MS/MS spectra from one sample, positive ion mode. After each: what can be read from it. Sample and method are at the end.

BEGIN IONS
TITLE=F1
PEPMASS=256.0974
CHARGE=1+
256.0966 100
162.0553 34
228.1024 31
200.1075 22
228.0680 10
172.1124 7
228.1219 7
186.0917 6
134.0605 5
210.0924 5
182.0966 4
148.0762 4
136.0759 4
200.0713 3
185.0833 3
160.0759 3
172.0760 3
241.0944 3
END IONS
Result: Composition C15H14NO3+; not identified further. Confidence 0.99. RT 3.8 min.
Annotated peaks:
- 256.0966 C15H14NO3+ precursor
- 228.1024 C14H14NO2+ loss of CO
- 210.0924 C14H12NO+ loss of CH2O2
- 200.1075 C13H14NO+ loss of C2O2
- 200.0713 C12H10NO2+ loss of C3H4O
- 186.0917 C12H12NO+ loss of C3H2O2
- 182.0966 C13H12N+ loss of C2H2O3
- 172.1124 C12H14N+ loss of C3O3
- 172.0760 C11H10NO+ loss of C4H4O2
- 162.0553 C9H8NO2+ loss of C6H6O
- 160.0759 C10H10NO+ loss of C5H4O2
- 148.0762 C9H10NO+
- 136.0759 C8H10NO+
- 134.0605 C8H8NO+

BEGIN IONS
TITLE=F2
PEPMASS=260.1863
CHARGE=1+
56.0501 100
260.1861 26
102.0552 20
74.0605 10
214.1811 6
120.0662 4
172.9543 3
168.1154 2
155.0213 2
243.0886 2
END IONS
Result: Composition C13H26NO4+; not identified further. Confidence 0.99. RT 3.8 min.
Annotated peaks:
- 260.1861 C13H26NO4+ precursor
- 214.1811 C12H24NO2+ loss of CH2O2
- 120.0662 C4H10NO3+
- 102.0552 C4H8NO2+
- 74.0605 C3H8NO+
- 56.0501 C3H6N+

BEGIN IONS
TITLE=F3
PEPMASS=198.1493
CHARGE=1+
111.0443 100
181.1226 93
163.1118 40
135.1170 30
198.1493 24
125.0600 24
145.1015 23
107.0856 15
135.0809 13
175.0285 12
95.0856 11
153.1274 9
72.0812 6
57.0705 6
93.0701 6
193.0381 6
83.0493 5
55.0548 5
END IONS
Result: Composition C11H20NO2+; not identified further. Confidence 0.99. RT 3.9 min.
Annotated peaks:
- 198.1493 C11H20NO2+ precursor
- 181.1226 C11H17O2+ loss of NH3
- 163.1118 C11H15O+ loss of H2O + NH3
- 153.1274 C10H17O+ loss of CH3NO
- 145.1015 C11H13+ loss of 2 H2O + NH3
- 135.1170 C10H15+ loss of CH5NO2
- 135.0809 C9H11O+ loss of C2H9NO
- 125.0600 C7H9O2+ loss of C4H11N
- 111.0443 C6H7O2+ loss of C5H13N
- 107.0856 C8H11+ loss of C3H9NO2
- 95.0856 C7H11+
- 93.0701 C7H9+
- 83.0493 C5H7O+
- 72.0812 C4H10N+
- 57.0705 C4H9+
- 55.0548 C4H7+

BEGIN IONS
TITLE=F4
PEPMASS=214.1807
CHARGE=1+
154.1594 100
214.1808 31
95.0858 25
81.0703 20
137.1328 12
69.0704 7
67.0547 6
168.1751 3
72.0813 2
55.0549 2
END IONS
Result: Ion C12H24NO2+, likely [M+H]+ of C12H23NO2; structure open. Confidence 0.72. RT 3.9 min.
Chance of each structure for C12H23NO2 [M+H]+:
- 3-aminododec-6-enoic acid, CCCCCC=CCCC(N)CC(=O)O: 0.32
- none of these: 0.68
Annotated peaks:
- 214.1808 C12H24NO2+ precursor
- 154.1594 C10H20N+ loss of C2H4O2
- 137.1328 C10H17+ loss of C2H7NO2
- 95.0858 C7H11+
- 81.0703 C6H9+
- 69.0704 C5H9+
- 67.0547 C5H7+

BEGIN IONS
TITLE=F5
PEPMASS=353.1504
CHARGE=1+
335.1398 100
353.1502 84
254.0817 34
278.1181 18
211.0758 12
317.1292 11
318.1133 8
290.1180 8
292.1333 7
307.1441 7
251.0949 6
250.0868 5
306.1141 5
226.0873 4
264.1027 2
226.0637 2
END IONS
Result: Composition C20H21N2O4+; not identified further. Confidence 1.00. RT 3.8 min.
Annotated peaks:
- 353.1502 C20H21N2O4+ precursor
- 335.1398 C20H19N2O3+ loss of H2O
- 318.1133 C20H16NO3+ loss of H2O + NH3
- 317.1292 C20H17N2O2+ loss of 2 H2O
- 307.1441 C19H19N2O2+ loss of CH2O2
- 292.1333 C19H18NO2+ loss of CH3NO2
- 290.1180 C19H16NO2+ loss of CH5NO2
- 278.1181 C18H16NO2+ loss of C2H5NO2
- 254.0817 C15H12NO3+ loss of C5H9NO
- 250.0868 C16H12NO2+
- 211.0758 C14H11O2+

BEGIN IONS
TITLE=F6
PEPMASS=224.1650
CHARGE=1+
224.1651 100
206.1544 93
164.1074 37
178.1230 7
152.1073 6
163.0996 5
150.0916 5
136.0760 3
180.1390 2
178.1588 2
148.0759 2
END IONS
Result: Ion C13H22NO2+, likely [M+H]+ of C13H21NO2; structure open. Confidence 0.86. RT 4.0 min.
Annotated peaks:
- 224.1651 C13H22NO2+ precursor
- 206.1544 C13H20NO+ loss of H2O
- 178.1230 C11H16NO+ loss of C2H6O
- 164.1074 C10H14NO+ loss of C3H8O
- 152.1073 C9H14NO+ loss of C4H8O
- 150.0916 C9H12NO+ loss of C4H10O

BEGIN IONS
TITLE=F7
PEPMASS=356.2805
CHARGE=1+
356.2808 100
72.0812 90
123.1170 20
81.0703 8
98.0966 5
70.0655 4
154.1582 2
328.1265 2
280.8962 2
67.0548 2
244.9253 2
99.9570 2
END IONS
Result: Ion C20H38NO4+, likely [M+H]+ of C20H37NO4; structure open. Likely class: Fatty Acyls. Confidence 0.99. RT 3.9 min.
Chance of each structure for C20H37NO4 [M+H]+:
- CN1C(C)(C)CC(OC(=O)CCCCCCCCC(=O)O)CC1(C)C: 0.48
- CN1CCC(OC(=O)CCCCCCCCC(=O)O)C(C)(C)C1(C)C: 0.10
- CN1CC(C)(C)C(OC(=O)CCCCCCCCC(=O)O)CC1(C)C: 0.04
- none of these: 0.38
Annotated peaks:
- 356.2808 C20H38NO4+ precursor
- 123.1170 C9H15+
- 98.0966 C6H12N+
- 81.0703 C6H9+
- 72.0812 C4H10N+
- 70.0655 C4H8N+

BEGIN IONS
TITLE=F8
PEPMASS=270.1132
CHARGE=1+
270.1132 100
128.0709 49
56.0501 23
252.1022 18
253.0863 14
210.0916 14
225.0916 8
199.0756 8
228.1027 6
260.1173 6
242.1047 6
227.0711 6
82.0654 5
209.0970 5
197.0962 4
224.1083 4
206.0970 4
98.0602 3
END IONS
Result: Composition C16H16NO3+; not identified further. Confidence 0.97. RT 3.9 min.
Annotated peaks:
- 270.1132 C16H16NO3+ precursor
- 253.0863 C16H13O3+ loss of NH3
- 252.1022 C16H14NO2+ loss of H2O
- 228.1027 C14H14NO2+ loss of C2H2O
- 227.0711 C14H11O3+ loss of C2H5N
- 225.0916 C15H13O2+ loss of CH3NO
- 224.1083 C15H14NO+ loss of CH2O2
- 210.0916 C14H12NO+ loss of C2H4O2
- 209.0970 C15H13O+ loss of CH3NO2
- 206.0970 C15H12N+ loss of CH2O2 + H2O
- 199.0756 C13H11O2+ loss of C3H5NO
- 197.0962 C14H13O+ loss of C2H3NO2
- 128.0709 C6H10NO2+
- 98.0602 C5H8NO+
- 82.0654 C5H8N+
- 56.0501 C3H6N+

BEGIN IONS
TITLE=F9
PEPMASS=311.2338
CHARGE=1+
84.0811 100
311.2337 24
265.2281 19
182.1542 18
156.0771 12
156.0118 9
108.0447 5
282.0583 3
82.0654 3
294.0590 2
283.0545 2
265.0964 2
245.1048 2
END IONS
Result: Composition C17H31N2O3+; not identified further. Confidence 0.99. RT 3.9 min.
Annotated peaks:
- 311.2337 C17H31N2O3+ precursor
- 265.2281 C16H29N2O+ loss of CH2O2
- 182.1542 C11H20NO+
- 108.0447 C6H6NO+
- 84.0811 C5H10N+

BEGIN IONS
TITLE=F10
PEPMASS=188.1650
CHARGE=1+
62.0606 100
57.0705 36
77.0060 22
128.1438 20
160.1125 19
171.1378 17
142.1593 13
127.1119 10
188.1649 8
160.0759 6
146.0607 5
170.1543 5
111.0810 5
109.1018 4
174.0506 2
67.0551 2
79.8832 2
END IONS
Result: Ion C10H22NO2+, likely [M+H]+ of C10H21NO2; structure open. Confidence 0.94. RT 3.9 min.
Chance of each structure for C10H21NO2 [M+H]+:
- NAE 8:0, CCCCCCCC(=O)NCCO: 0.53
- 2-aminoethyl octanoate, CCCCCCCC(=O)OCCN (in silico): 0.03
- none of these: 0.44
Annotated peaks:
- 188.1649 C10H22NO2+ precursor
- 171.1378 C10H19O2+ loss of NH3
- 170.1543 C10H20NO+ loss of H2O
- 142.1593 C9H20N+ loss of CH2O2
- 128.1438 C8H18N+ loss of C2H4O2
- 127.1119 C8H15O+ loss of C2H7NO
- 111.0810 C7H11O+ loss of C3H11NO
- 62.0606 C2H8NO+
- 57.0705 C4H9+

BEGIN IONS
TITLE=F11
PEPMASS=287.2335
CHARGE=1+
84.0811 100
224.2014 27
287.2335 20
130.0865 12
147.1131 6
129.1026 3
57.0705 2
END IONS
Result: Ion C15H31N2O3+, likely [M+H]+ of C15H30N2O3; structure open. Confidence 1.00. RT 3.9 min.
Chance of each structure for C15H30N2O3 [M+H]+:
- 2-amino-6-(nonanoylamino)hexanoic acid, CCCCCCCCC(=O)NCCCCC(N)C(=O)O (in silico): 0.10
- CC(C)CCCCCC(=O)NC(CCCCN)C(=O)O (in silico): 0.06
- Lys-C9:0, CCCCCCCCC(=O)NC(CCCCN)C(=O)O (in silico): 0.04
- none of these: 0.80
Annotated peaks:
- 287.2335 C15H31N2O3+ precursor
- 224.2014 C14H26NO+ loss of CH5NO2
- 147.1131 C6H15N2O2+
- 130.0865 C6H12NO2+
- 84.0811 C5H10N+

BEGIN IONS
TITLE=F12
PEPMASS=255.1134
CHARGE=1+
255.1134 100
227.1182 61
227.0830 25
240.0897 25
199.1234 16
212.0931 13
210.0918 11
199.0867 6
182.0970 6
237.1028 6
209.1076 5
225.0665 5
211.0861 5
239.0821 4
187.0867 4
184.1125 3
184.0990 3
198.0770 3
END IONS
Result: Ion C15H15N2O2+, likely [M+H]+ of C15H14N2O2; structure open. Confidence 0.91. RT 3.8 min.
Annotated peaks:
- 255.1134 C15H15N2O2+ precursor
- 240.0897 C14H12N2O2+•
- 239.0821 C14H11N2O2+ loss of CH4
- 237.1028 C15H13N2O+ loss of H2O
- 227.1182 C14H15N2O+ loss of CO
- 225.0665 C13H9N2O2+ loss of C2H6
- 211.0861 C13H11N2O+ loss of C2H4O
- 210.0918 C14H12NO+ loss of CH3NO
- 209.1076 C14H13N2+ loss of CH2O2
- 199.1234 C13H15N2+ loss of C2O2
- 199.0867 C12H11N2O+ loss of C3H4O
- 187.0867 C11H11N2O+ loss of C4H4O
- 184.1125 C13H14N+ loss of C2HNO2
- 182.0970 C13H12N+ loss of C2H3NO2

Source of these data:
Source given for the study: Bacteria
Acquired on: Q Exactive
Sample metadata: strain: JB182; treatment: iron added
Project: Cheese culture extracts 20190516
